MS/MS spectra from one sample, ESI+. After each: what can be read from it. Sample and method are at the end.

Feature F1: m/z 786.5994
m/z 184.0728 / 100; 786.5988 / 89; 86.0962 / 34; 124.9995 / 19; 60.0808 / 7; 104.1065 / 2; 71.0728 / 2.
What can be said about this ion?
PC 36:2, C44H84NO8P, [M+H]+; phosphatidylcholine by its class-specific fragments. Sum composition; the individual chains are not resolved. RT 500 s.
Peak assignments: 786.5988 = C44H85NO8P+ (precursor) | 184.0728 = C5H15NO4P+ | 124.9995 = C2H6O4P+ | 86.0962 = C5H12N+ | 60.0808 = C3H10N+

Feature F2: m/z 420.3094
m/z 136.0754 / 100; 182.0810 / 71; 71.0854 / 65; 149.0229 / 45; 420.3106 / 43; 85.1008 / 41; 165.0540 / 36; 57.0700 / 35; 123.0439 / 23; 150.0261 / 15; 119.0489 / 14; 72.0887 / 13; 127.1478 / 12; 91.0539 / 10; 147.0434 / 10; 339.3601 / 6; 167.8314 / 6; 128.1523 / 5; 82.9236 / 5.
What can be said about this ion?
Formula C25H41NO4, ion [M+H]+. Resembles Tyr-C16:0 (CCCCCCCCCCCCCCCC(=O)NC(Cc1ccc(O)cc1)C(=O)O) but not peak for peak; possibly an isomer. The spectrum does not place double bonds or branches. RT 500 s.
Peak assignments: 420.3106 = C25H42NO4+ (precursor) | 182.0810 = C9H12NO3+ | 165.0540 = C9H9O3+ | 147.0434 = C9H7O2+ | 136.0754 = C8H10NO+ | 123.0439 = C7H7O2+ | 119.0489 = C8H7O+ | 91.0539 = C7H7+ | 85.1008 = C6H13+ | 71.0854 = C5H11+ | 57.0700 = C4H9+

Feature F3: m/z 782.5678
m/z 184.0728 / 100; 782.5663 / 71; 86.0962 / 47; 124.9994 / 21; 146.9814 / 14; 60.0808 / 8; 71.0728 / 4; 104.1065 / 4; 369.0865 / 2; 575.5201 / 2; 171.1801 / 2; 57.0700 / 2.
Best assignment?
Ion formula C42H82NNaO8P+; adduct and structure open. Class: Glycerophospholipids. Estimated probability 0.95. RT 500 s.
Peak assignments: 782.5663 = C42H82NNaO8P+ (precursor) | 146.9814 = C2H5NaO4P+ | 86.0962 = C5H12N+ | 60.0808 = C3H10N+

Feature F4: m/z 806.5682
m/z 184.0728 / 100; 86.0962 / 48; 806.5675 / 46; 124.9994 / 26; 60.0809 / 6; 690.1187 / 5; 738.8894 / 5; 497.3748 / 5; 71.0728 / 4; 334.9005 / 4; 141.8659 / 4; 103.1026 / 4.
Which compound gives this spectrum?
Lipid: PC 38:6 (C46H80NO8P, [M+H]+). RT 501 s.
Peak assignments: 806.5675 = C46H81NO8P+ (precursor) | 497.3748 = C29H54O4P+ | 184.0728 = C5H15NO4P+ | 124.9994 = C2H6O4P+ | 86.0962 = C5H12N+ | 60.0809 = C3H10N+

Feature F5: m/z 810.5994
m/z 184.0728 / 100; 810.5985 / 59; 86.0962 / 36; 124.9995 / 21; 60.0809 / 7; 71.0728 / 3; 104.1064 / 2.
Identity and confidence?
Level 3: PC 38:4 | C46H84NO8P | [M+H]+. RT 501 s.
Peak assignments: 810.5985 = C46H85NO8P+ (precursor) | 184.0728 = C5H15NO4P+ | 124.9995 = C2H6O4P+ | 86.0962 = C5H12N+ | 60.0809 = C3H10N+

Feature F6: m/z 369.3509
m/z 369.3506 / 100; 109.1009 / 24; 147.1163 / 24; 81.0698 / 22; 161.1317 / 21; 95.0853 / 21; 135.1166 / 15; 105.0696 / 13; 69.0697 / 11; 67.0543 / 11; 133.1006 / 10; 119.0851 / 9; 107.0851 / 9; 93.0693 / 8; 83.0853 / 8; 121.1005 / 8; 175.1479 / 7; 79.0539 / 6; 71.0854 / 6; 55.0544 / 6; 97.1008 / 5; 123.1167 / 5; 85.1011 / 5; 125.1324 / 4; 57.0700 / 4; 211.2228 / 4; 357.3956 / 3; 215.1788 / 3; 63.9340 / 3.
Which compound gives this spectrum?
Ion formula C27H45+; adduct and structure open. Class: Steroids and steroid derivatives. Estimated probability 1.00. RT 501 s.
Peak assignments: 369.3506 = C27H45+ (precursor) | 215.1788 = C16H23+ (loss of C11H22) | 175.1479 = C13H19+ (loss of C14H26) | 161.1317 = C12H17+ | 147.1163 = C11H15+ | 135.1166 = C10H15+ | 133.1006 = C10H13+ | 125.1324 = C9H17+ | 123.1167 = C9H15+ | 121.1005 = C9H13+ | 119.0851 = C9H11+ | 109.1009 = C8H13+ | 107.0851 = C8H11+ | 105.0696 = C8H9+ | 97.1008 = C7H13+ | 95.0853 = C7H11+ | 93.0693 = C7H9+ | 85.1011 = C6H13+ | 83.0853 = C6H11+ | 81.0698 = C6H9+ | 79.0539 = C6H7+ | 71.0854 = C5H11+ | 69.0697 = C5H9+ | 67.0543 = C5H7+ | 57.0700 = C4H9+ | 55.0544 = C4H7+

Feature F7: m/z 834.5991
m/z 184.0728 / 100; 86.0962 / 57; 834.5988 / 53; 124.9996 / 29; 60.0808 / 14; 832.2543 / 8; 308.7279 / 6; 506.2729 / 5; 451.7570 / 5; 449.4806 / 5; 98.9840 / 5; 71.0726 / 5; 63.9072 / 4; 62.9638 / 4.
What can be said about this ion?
Lipid: PC 40:6 (C48H84NO8P, [M+H]+). RT 502 s.
Peak assignments: 834.5988 = C48H85NO8P+ (precursor) | 184.0728 = C5H15NO4P+ | 124.9996 = C2H6O4P+ | 98.9840 = H4O4P+ | 86.0962 = C5H12N+ | 60.0808 = C3H10N+

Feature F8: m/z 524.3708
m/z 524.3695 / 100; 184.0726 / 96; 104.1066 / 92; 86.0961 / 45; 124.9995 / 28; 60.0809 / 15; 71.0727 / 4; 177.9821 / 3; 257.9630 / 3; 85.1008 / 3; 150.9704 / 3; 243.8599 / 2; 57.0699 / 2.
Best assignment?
lysophosphatidylcholine; LPC 18:0; C26H54NO7P; [M+H]+. RT 502 s.
Peak assignments: 524.3695 = C26H55NO7P+ (precursor) | 184.0726 = C5H15NO4P+ | 124.9995 = C2H6O4P+ | 104.1066 = C5H14NO+ | 86.0961 = C5H12N+ | 60.0809 = C3H10N+

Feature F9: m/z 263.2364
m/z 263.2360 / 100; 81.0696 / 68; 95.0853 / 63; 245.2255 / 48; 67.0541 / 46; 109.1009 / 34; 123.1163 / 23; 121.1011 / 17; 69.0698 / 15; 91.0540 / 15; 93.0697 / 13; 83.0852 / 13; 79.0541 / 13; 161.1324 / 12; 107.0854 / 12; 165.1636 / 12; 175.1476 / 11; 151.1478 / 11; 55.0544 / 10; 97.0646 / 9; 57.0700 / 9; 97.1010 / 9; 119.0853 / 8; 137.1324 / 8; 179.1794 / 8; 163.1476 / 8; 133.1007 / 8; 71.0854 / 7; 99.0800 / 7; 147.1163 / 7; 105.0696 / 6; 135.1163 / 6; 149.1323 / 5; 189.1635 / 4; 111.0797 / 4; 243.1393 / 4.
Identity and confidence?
Ion formula C18H31O+; adduct and structure open. Estimated probability 1.00. RT 503 s.
Peak assignments: 263.2360 = C18H31O+ (precursor) | 245.2255 = C18H29+ (loss of H2O) | 189.1635 = C14H21+ (loss of C4H10O) | 179.1794 = C13H23+ (loss of C5H8O) | 175.1476 = C13H19+ (loss of C5H12O) | 165.1636 = C12H21+ (loss of C6H10O) | 163.1476 = C12H19+ (loss of C6H12O) | 161.1324 = C12H17+ (loss of C6H14O) | 151.1478 = C11H19+ (loss of C7H12O) | 149.1323 = C11H17+ (loss of C7H14O) | 147.1163 = C11H15+ (loss of C7H16O) | 137.1324 = C10H17+ (loss of C8H14O) | 135.1163 = C10H15+ (loss of C8H16O) | 133.1007 = C10H13+ (loss of C8H18O) | 123.1163 = C9H15+ (loss of C9H16O) | 121.1011 = C9H13+ (loss of C9H18O) | 119.0853 = C9H11+ (loss of C9H20O) | 111.0797 = C7H11O+ (loss of C11H20) | 109.1009 = C8H13+ (loss of C10H18O) | 107.0854 = C8H11+ (loss of C10H20O) | 105.0696 = C8H9+ (loss of C10H22O) | 99.0800 = C6H11O+ (loss of C12H20) | 97.1010 = C7H13+ (loss of C11H18O) | 97.0646 = C6H9O+ (loss of C12H22) | 95.0853 = C7H11+ (loss of C11H20O) | 93.0697 = C7H9+ (loss of C11H22O) | 91.0540 = C7H7+ (loss of C11H24O) | 83.0852 = C6H11+ (loss of C12H20O) | 81.0696 = C6H9+ (loss of C12H22O) | 79.0541 = C6H7+ (loss of C12H24O) | 71.0854 = C5H11+ (loss of C13H20O) | 69.0698 = C5H9+ (loss of C13H22O) | 67.0541 = C5H7+ (loss of C13H24O) | 57.0700 = C4H9+ | 55.0544 = C4H7+

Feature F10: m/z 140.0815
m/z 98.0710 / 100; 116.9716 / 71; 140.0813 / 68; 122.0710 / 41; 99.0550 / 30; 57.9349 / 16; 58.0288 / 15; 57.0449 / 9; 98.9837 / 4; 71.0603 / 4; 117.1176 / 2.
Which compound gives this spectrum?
Ion formula C6H10N3O+; adduct and structure open. Estimated probability 1.00. RT 503 s.
Peak assignments: 140.0813 = C6H10N3O+ (precursor) | 122.0710 = C6H8N3+ (loss of H2O) | 99.0550 = C4H7N2O+ (loss of C2H3N) | 98.0710 = C4H8N3+ (loss of C2H2O) | 58.0288 = C2H4NO+ (loss of C4H6N2) | 57.0449 = C2H5N2+ (loss of C4H5NO)

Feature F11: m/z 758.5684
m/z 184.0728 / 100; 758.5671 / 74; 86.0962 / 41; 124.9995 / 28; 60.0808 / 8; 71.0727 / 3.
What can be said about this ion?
Fragments are those of a phosphatidylcholine. Mass fits PC 34:2, C42H80NO8P, as [M+H]+. RT 504 s.
Peak assignments: 758.5671 = C42H81NO8P+ (precursor) | 184.0728 = C5H15NO4P+ | 124.9995 = C2H6O4P+ | 86.0962 = C5H12N+ | 60.0808 = C3H10N+

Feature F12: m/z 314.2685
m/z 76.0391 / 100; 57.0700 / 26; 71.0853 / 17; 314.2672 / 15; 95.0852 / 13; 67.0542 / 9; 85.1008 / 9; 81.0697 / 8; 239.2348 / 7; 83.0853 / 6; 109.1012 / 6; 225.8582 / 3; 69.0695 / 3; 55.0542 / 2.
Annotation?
C18H35NO3, seen as [M+H]+. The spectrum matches N-palmitoylglycine, CCCCCCCCCCCCCCCC(=O)NCC(=O)O (MSI level 2). Chain, branch and double-bond positions are not determined. RT 504 s.
Peak assignments: 314.2672 = C18H36NO3+ (precursor) | 109.1012 = C8H13+ | 95.0852 = C7H11+ | 85.1008 = C6H13+ | 83.0853 = C6H11+ | 81.0697 = C6H9+ | 76.0391 = C2H6NO2+ | 71.0853 = C5H11+ | 69.0695 = C5H9+ | 67.0542 = C5H7+ | 57.0700 = C4H9+ | 55.0542 = C4H7+

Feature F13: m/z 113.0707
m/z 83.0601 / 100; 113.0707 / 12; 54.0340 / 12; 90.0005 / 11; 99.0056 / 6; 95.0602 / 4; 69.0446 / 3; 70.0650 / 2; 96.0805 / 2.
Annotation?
Ion formula C5H9N2O+; adduct and structure open. Estimated probability 1.00. RT 504 s.
Structure candidates for C5H8N2O [M+H]+, most likely first: 2H-pyrimidin-1-ylmethanol, OCN1C=CC=NC1, p=24% | N#CCCN1COC1 (in silico), p=3% | something else, p=73%
Peak assignments: 113.0707 = C5H9N2O+ (precursor) | 95.0602 = C5H7N2+ (loss of H2O) | 83.0601 = C4H7N2+ (loss of CH2O) | 54.0340 = C3H4N+ (loss of C2H5NO)

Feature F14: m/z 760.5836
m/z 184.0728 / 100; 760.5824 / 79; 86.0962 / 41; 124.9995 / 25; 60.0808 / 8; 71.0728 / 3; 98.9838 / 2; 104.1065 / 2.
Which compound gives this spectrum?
Lipid: PC 34:1 (C42H82NO8P, [M+H]+). RT 506 s.
Peak assignments: 760.5824 = C42H83NO8P+ (precursor) | 184.0728 = C5H15NO4P+ | 124.9995 = C2H6O4P+ | 86.0962 = C5H12N+ | 60.0808 = C3H10N+

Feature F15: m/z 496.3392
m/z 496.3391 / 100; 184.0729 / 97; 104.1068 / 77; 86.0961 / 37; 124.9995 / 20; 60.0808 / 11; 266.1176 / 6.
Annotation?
Lipid: LPC 16:0 (C24H50NO7P, [M+H]+). RT 506 s.
Peak assignments: 496.3391 = C24H51NO7P+ (precursor) | 184.0729 = C5H15NO4P+ | 124.9995 = C2H6O4P+ | 104.1068 = C5H14NO+ | 86.0961 = C5H12N+ | 60.0808 = C3H10N+

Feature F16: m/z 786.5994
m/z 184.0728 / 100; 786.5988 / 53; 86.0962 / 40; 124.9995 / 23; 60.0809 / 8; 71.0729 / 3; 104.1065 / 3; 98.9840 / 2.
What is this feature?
Fragments are those of a phosphatidylcholine. Mass fits PC 36:2, C44H84NO8P, as [M+H]+. RT 507 s.
Peak assignments: 786.5988 = C44H85NO8P+ (precursor) | 184.0728 = C5H15NO4P+ | 124.9995 = C2H6O4P+ | 86.0962 = C5H12N+ | 60.0809 = C3H10N+

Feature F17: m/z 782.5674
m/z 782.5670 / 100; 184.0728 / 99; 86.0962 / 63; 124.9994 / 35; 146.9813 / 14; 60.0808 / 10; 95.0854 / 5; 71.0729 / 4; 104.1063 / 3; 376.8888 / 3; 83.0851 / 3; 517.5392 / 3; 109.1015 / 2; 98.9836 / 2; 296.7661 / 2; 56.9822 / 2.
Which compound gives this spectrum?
Ion formula C42H82NNaO8P+; adduct and structure open. Estimated probability 0.95. RT 507 s.
Peak assignments: 782.5670 = C42H82NNaO8P+ (precursor) | 146.9813 = C2H5NaO4P+ | 95.0854 = C7H11+ | 86.0962 = C5H12N+ | 60.0808 = C3H10N+

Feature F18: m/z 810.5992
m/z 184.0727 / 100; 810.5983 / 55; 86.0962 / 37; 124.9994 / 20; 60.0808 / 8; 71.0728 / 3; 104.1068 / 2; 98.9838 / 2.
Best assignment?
Fragments are those of a phosphatidylcholine. Mass fits PC 38:4, C46H84NO8P, as [M+H]+. Sum composition; the individual chains are not resolved. RT 508 s.
Peak assignments: 810.5983 = C46H85NO8P+ (precursor) | 184.0727 = C5H15NO4P+ | 124.9994 = C2H6O4P+ | 86.0962 = C5H12N+ | 60.0808 = C3H10N+

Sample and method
Source: Mus musculus
Acquired on: Q Exactive
Study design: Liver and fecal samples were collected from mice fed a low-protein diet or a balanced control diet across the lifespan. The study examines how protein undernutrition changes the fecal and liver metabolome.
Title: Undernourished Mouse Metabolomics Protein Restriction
